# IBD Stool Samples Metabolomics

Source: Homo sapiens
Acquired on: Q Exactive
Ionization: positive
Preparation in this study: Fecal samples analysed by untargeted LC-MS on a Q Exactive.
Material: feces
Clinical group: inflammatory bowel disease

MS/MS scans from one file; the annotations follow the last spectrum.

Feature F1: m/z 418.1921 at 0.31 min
143.0706=100.0 C7H11O3+
97.0285=85.0 C5H5O2+
85.0285=49.3 C4H5O2+
203.0920=22.4 C9H15O5+
182.0816=13.5 C9H12NO3+
165.0549=12.0 C9H9O3+
127.0393=11.9 C6H7O3+
136.0761=10.7
113.0599=10.4 C6H9O2+
185.0812=10.2 C9H13O4+
84.0809=8.6
70.0655=7.6
144.0739=7.6
145.0498=7.4 C6H9O4+
117.0548=6.9 C5H9O3+
129.1025=6.6
59.0496=6.2 C3H7O+
69.0338=5.8 C4H5O+
127.0756=5.6 C7H11O2+
99.0441=5.3 C5H7O2+
183.0867=5.2
81.0337=4.8 C5H5O+
Feature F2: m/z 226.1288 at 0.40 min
97.0286=100.0 C5H5O2+
87.0442=61.5 C4H7O2+
173.0812=60.2 C8H13O4+ loss of 2 H2O + NH3
155.0705=54.4 C8H11O3+ loss of H9NO3
115.0392=41.6 C5H7O3+
69.0338=40.2 C4H5O+
84.0809=35.7
209.1288=33.1
70.0655=27.1
113.0599=25.2 C6H9O2+
191.0918=22.6 C8H15O5+ loss of H2O + NH3
57.0340=22.2 C3H5O+
116.0709=19.0
85.0286=16.2 C4H5O2+
208.0972=16.1
84.0445=15.2
209.0924=12.3
99.0442=12.2 C5H7O2+
59.0496=11.7 C3H7O+
210.0766=11.2
110.0715=10.6
140.0347=9.8
Feature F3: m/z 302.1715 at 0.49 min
70.0655=100.0 C4H8N+
86.0966=77.4 C5H12N+
215.1392=71.9 C10H19N2O3+ loss of C3H5NO2
157.0973=68.8 C7H13N2O2+
143.1182=46.8 C7H15N2O+
185.0925=36.4 C8H13N2O3+
187.1445=33.7 C9H19N2O2+
157.1337=27.2 C8H17N2O+
72.0811=23.6 C4H10N+
200.1399=19.4 C9H18N3O2+
302.1714=16.7 C13H24N3O5+ (precursor)
203.1394=14.6 C9H19N2O3+ loss of C4H5NO2
132.1023=13.2 C6H14NO2+
60.0448=12.9 C2H6NO+
110.0715=12.4 C5H8N3+
171.1130=9.7 C8H15N2O2+
201.1239=9.1 C9H17N2O3+
118.0865=8.6 C5H12NO2+
216.1428=8.5
84.0809=8.4 C5H10N+
183.1132=7.6 C9H15N2O2+
185.1289=7.0 C9H17N2O2+
Feature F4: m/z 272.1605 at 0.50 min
86.0966=100.0 C5H12N+
157.1337=71.1 C8H17N2O+
70.0655=71.1 C4H8N+
127.0869=66.9 C6H11N2O+
155.0818=37.0 C7H11N2O2+
185.1289=20.8 C9H17N2O2+ loss of C3H5NO2
116.0709=18.8 C5H10NO2+
72.0811=17.2 C4H10N+
215.1392=16.8 C10H19N2O3+ loss of C2H3NO
84.0810=15.5 C5H10N+
173.0924=12.3 C7H13N2O3+ loss of C5H9NO
141.9995=9.6
272.1605=9.4 C12H22N3O4+ (precursor)
130.0867=8.7 C6H12NO2+
129.1026=8.2 C6H13N2O+
255.1342=7.1 C12H19N2O4+ loss of NH3
151.1233=6.6 C9H15N2+
161.0923=6.0 C6H13N2O3+
84.0445=5.6 C4H6NO+
130.0503=5.5 C5H8NO3+
128.0902=5.4
130.1231=5.4 C7H16NO+
Feature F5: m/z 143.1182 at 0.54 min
86.0966=100.0 C5H12N+ loss of C2H3NO
128.1073=25.3
75.0556=17.0 C2H7N2O+ loss of C5H8
69.0702=14.5 C5H9+ loss of C2H6N2O
85.0286=13.1
100.0758=12.5 C5H10NO+ loss of C2H5N
84.0446=10.7 C4H6NO+ loss of C3H9N
72.0811=9.6 C4H10N+ loss of C3H5NO
114.1154=9.0
100.1122=7.0 C6H14N+ loss of HNCO
84.9599=6.4
143.1183=5.4 C7H15N2O+ (precursor)
126.0917=4.6 C7H12NO+ loss of NH3
87.0999=4.6
98.0966=4.4 C6H12N+ loss of CH3NO
85.0650=3.6
98.0602=3.3

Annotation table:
F1 (418.1921): C15H32NO12+; most likely C15H28O12 as [M+NH4]+. No structure assigned. (p = 0.92).
Candidates for C15H28O12 [M+NH4]+, with the chance of each: CC(O)COC1C(O)C(CO)OC(OC2C(CO)OC(O)C(O)C2O)C1O: 0.05; CC(O)COCC1OC(OC2(CO)OC(CO)C(O)C2O)C(O)C(O)C1O: 0.05; CC(O)COC1C(OC2C(CO)OC(O)C(O)C2O)OC(CO)C(O)C1O: 0.04; not listed: 0.86
F2 (226.1288): Composition C8H20NO6+; not identified further. (p = 0.98)
F3 (302.1715): C13H24N3O5+; most likely C13H23N3O5 as [M+H]+. No structure assigned. (p = 0.98).
Candidates for C13H23N3O5 [M+H]+, with the chance of each: Ser-Pro-Val, CC(C)C(NC(=O)C1CCCN1C(=O)C(N)CO)C(=O)O: 0.09; Pro-Ser-Val, CC(C)C(NC(=O)C(CO)NC(=O)C1CCCN1)C(=O)O: 0.05; not listed: 0.86
F4 (272.1605): C12H22N3O4+; most likely C12H21N3O4 as [M+H]+. No structure assigned. (p = 0.98).
Candidates for C12H21N3O4 [M+H]+, with the chance of each: Gly-Pro-Val, CC(C)C(NC(=O)C1CCCN1C(=O)CN)C(=O)O: 0.14; not listed: 0.86
F5 (143.1182): Composition C7H15N2O+; not identified further.
